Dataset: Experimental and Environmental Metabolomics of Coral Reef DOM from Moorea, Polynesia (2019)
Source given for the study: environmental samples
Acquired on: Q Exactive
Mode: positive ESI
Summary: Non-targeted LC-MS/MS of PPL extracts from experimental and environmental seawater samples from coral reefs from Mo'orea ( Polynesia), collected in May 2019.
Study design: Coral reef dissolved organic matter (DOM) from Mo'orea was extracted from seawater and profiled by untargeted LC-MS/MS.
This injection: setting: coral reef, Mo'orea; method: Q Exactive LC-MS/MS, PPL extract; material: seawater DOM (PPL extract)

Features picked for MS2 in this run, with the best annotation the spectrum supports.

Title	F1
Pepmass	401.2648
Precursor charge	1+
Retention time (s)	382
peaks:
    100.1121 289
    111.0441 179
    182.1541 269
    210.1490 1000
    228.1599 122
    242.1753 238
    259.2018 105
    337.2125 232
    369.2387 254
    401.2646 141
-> Fragments: 369.2387 C19H33N2O5+, 210.1490 C12H20NO2+, 182.1541 C11H20NO+, 100.1121 C6H14N+. C20H37N2O6+; most likely C20H36N2O6 as [M+H]+. No structure assigned. Likely class: Fatty Acyls.
Structure candidates for C20H36N2O6 [M+H]+, most likely first: COC(=O)CCCCC(=O)NCCCCCCNC(=O)CCCCC(=O)OC (0.24); O=C(O)CCCCCC(=O)NCCCCCCNC(=O)CCCCCC(=O)O (0.03); none of these (0.73)

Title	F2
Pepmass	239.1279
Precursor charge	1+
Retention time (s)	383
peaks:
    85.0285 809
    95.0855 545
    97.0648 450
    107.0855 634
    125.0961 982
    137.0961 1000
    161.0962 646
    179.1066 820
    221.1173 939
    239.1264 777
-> No annotation.

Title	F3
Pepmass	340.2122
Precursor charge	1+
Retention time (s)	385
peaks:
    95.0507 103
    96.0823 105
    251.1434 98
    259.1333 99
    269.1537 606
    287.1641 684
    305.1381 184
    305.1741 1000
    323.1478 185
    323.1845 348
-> Ion formula C18H30NO5+; adduct and structure open.

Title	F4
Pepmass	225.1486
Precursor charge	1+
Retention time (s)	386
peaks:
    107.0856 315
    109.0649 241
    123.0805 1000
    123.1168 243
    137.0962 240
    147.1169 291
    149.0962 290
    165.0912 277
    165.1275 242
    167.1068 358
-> C13H21O3+; most likely C13H20O3 as [M+H]+. No structure assigned.

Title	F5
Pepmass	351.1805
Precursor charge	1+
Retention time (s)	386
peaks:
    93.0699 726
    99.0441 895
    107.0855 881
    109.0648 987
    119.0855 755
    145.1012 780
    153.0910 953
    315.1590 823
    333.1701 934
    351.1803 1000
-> Peaks explained: 333.1701 C19H25O5+, 315.1590 C19H23O4+, 153.0910 C9H13O2+, 109.0648 C7H9O+, 107.0855 C8H11+, 99.0441 C5H7O2+. C19H27O6+; most likely C19H26O6 as [M+H]+. No structure assigned.

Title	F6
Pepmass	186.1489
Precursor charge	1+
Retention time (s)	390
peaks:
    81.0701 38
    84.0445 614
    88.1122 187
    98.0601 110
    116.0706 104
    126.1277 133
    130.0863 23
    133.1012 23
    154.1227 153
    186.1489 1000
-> Ion formula C10H20NO2+; adduct and structure open.

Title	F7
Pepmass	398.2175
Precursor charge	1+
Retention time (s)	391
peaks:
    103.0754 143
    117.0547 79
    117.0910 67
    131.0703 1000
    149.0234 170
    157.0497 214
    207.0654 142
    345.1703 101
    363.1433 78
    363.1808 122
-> Fragment formulas: 157.0497 C7H9O4+, 149.0234 C8H5O3+, 131.0703 C6H11O3+, 103.0754 C5H11O2+. C20H32NO7+; most likely C20H28O7 as [M+NH4]+. No structure assigned.

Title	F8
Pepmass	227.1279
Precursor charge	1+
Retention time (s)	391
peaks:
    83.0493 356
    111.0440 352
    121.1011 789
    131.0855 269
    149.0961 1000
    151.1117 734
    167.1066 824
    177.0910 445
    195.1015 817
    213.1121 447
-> C12H19O4+; most likely C12H18O4 as [M+H]+. No structure assigned.

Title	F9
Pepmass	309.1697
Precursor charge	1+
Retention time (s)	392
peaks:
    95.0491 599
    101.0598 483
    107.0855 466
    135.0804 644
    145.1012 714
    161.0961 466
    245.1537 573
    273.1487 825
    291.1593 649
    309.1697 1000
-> C17H25O5+; most likely C17H24O5 as [M+H]+. No structure assigned.

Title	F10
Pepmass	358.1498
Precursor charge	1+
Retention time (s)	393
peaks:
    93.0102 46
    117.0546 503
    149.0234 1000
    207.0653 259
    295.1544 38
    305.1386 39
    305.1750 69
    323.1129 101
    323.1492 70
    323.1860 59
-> Fragments: 323.1129 C16H19O7+, 207.0653 C11H11O4+, 149.0234 C8H5O3+, 117.0546 C5H9O3+. C16H24NO8+; most likely C16H20O8 as [M+NH4]+. No structure assigned. Likely class: Benzene and substituted derivatives.

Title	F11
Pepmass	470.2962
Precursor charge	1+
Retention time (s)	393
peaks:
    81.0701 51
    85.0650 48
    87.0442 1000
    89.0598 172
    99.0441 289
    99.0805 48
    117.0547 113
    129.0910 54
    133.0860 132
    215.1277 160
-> Peaks explained: 215.1277 C11H19O4+, 133.0860 C6H13O3+, 117.0547 C5H9O3+, 99.0441 C5H7O2+, 89.0598 C4H9O2+, 87.0442 C4H7O2+. C21H44NO10+; most likely C21H40O10 as [M+NH4]+. No structure assigned.
Structure candidates for C21H40O10 [M+NH4]+, most likely first: C=CCOCCOCCOCCOCCOCCOCCOCCOCCOC(C)=O (0.07); C#CCOCCOCCOCCOCCOCCOCCOCCOCCOCCO (0.07); none of these (0.86)

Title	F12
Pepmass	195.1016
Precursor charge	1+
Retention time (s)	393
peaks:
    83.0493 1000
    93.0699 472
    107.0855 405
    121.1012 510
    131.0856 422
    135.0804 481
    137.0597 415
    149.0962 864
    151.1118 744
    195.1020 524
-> Ion formula C11H15O3+; adduct and structure open. Possibly an in-source product of F8.

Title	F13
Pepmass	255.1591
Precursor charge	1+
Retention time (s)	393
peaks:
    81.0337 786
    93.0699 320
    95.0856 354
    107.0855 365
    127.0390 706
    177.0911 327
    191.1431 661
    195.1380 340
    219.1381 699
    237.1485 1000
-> Ion formula C14H23O4+; adduct and structure open.

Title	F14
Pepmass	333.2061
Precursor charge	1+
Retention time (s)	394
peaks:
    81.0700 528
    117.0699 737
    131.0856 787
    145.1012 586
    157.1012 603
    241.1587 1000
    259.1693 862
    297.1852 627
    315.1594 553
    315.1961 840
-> Ion formula C20H29O4+; adduct and structure open.

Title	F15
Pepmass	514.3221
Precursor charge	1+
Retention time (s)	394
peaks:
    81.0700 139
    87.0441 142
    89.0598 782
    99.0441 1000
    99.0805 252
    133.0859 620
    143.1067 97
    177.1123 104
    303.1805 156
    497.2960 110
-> C23H48NO11+; most likely C23H44O11 as [M+NH4]+. No structure assigned.

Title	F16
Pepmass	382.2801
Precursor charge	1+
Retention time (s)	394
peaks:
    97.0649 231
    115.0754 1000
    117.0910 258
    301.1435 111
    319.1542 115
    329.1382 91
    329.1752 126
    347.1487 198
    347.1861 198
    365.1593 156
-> C18H40NO7+; most likely C18H36O7 as [M+NH4]+. No structure assigned.

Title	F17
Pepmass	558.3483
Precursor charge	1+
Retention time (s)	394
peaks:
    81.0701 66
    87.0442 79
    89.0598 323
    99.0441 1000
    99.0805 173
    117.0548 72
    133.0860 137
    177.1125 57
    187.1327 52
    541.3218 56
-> C25H52NO12+; most likely C25H48O12 as [M+NH4]+. No structure assigned.

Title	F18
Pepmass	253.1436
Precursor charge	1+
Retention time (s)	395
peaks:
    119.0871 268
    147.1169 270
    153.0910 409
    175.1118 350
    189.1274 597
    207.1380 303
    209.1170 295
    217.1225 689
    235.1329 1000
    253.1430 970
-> Assigned ions: 235.1329 C14H19O3+, 217.1225 C14H17O2+, 189.1274 C13H17O+. C14H21O4+; most likely C14H20O4 as [M+H]+. No structure assigned.

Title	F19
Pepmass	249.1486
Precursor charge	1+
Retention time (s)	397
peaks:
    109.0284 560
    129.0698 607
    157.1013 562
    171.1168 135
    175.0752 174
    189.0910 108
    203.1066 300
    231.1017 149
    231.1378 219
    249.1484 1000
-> Fragment formulas: 157.1013 C12H13+, 129.0698 C10H9+. Ion formula C15H21O3+; adduct and structure open.

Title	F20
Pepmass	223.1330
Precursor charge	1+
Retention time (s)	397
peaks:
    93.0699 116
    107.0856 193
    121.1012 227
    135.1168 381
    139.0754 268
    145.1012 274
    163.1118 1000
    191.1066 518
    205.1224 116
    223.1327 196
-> Fragment formulas: 191.1066 C12H15O2+, 163.1118 C11H15O+, 145.1012 C11H13+, 135.1168 C10H15+. Ion formula C13H19O3+; adduct and structure open.
